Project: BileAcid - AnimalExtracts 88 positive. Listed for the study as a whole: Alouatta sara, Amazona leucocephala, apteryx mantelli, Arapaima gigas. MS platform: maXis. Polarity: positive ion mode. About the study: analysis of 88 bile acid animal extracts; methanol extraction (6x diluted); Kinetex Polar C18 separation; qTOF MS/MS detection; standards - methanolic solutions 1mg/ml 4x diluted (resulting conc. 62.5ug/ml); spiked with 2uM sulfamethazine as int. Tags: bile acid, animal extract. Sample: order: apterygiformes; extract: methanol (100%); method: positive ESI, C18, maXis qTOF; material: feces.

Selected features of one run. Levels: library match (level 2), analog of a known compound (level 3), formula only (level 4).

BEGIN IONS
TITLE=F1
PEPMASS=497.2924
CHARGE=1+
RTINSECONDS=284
399.3240 100
417.3365 54 C27H45O3+ (loss of SO3)
400.3305 46
381.3124 34
173.1327 28 C13H17+
145.1019 27 C11H13+
231.1755 24 C16H23O+
213.1645 23 C16H21+
227.1794 20 C17H23+
291.2298 20
147.1166 19 C11H15+
418.3434 15
199.1491 15 C15H19+
133.1024 14
305.2455 13
253.1920 13
187.1471 13
382.3195 13
END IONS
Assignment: Neutral formula C27H48O8S ([M+H-2H2O]+); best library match CARP toxin, SMILES CC(CCCC(CO)COS(=O)(=O)O)C1CCC2C3C(O)CC4CC(O)CCC4(C)C3CC(O)C12C.

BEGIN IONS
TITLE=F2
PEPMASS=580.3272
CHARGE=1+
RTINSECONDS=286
148.0037 100
526.2972 84
527.2972 31
544.3080 30
562.3154 16 C29H49NNaO6S+ (loss of H2O)
455.3120 10
545.3086 9
528.3008 8
401.2803 8
580.3237 7 C29H51NNaO7S+ precursor
400.2963 6
563.3206 5
379.2984 5
546.3159 5
END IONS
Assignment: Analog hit: (((3a,7a,14a)-3,7,14-trihydroxy-24-oxocholan-24-yl)amino)ethanesulfonic acid | CC(CCC(=O)NCCS(=O)(=O)O)C1CCC2(O)C3C(O)CC4CC(O)CCC4(C)C3CCC12C | [M+Na]+ | delta +42.0470 | +C3H6. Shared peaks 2, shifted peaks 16. Formula C29H51NO7S, [M+Na]+. The formula is firmer than the structure.

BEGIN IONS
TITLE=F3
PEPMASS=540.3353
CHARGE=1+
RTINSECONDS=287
504.3146 100 C29H46NO4S+ (loss of 2 H2O)
379.2990 71 C27H39O+ (loss of C2H11NO5S)
145.1009 43 C11H13+
505.3152 40
126.0219 34 C2H8NO3S+
213.1653 33
380.3060 31 C27H40O+•
253.1956 31 C19H25+
241.1939 25
227.1789 25 C17H23+
250.1105 24 C10H20NO4S+
159.1165 23 C12H15+
269.1916 17
173.1324 16 C13H17+
201.1626 16
255.2135 16 C16H31S+
197.1291 15
199.1468 14
END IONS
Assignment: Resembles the [M+H-H2O]+ spectrum of Taurocholic acid (CC(CCC(=O)NCCS(=O)(=O)O)C1CCC2C3C(O)CC4CC(O)CCC4(C)C3CC(O)C12C, m/z 498.2884); the precursor differs by +C3H6. (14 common, 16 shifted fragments) Ion formula C29H50NO6S+. Treat the relationship as a lead only.

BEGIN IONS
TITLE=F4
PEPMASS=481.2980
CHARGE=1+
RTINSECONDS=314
383.3310 100 C27H43O+ (loss of H2O4S)
147.1171 93 C11H15+
365.3190 91
463.2880 91 C27H43O4S+ (loss of H2O)
213.1639 68 C16H21+
355.1927 52
145.1011 50 C11H13+
159.1175 50 C12H15+
199.1465 45
107.0859 44 C8H11+
257.2266 38 C19H29+
369.2114 36
187.1483 30 C14H19+
215.1812 30
231.1750 29
161.1321 29 C12H17+
401.3409 28 C27H45O2+ (loss of SO3)
481.2968 28 C27H45O5S+ precursor
END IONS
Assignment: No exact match. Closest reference: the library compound, CC(CCCC(C)(O)COS(=O)(=O)O)C1CCC2C3C(O)CC4CC(O)CCC4(C)C3CC(O)C12C ([M+H-2H2O]+ 497.2931), shifted by -15.9949 (-O). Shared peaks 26, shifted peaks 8. That gives C27H45O5S+. The scaffold is a hypothesis.

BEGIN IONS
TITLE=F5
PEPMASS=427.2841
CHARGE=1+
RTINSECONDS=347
173.0954 100 C12H13O+
147.0811 91 C10H11O+
225.1278 88 C16H17O+
121.0641 83 C8H9O+
211.1097 53
135.0815 53
409.2762 51
171.0811 41 C12H11O+
267.1736 30 C19H23O+ (loss of C8H16O3)
135.1160 30 C10H15+
123.1178 29 C9H15+
227.1410 29
133.1002 28
253.1582 28 C18H21O+ (loss of C9H18O3)
199.1047 26
159.1151 24
95.0869 23
159.0796 22 C11H11O+
END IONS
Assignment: Ion formula C27H39O4+; adduct and structure open. Likely class: Steroids and steroid derivatives.
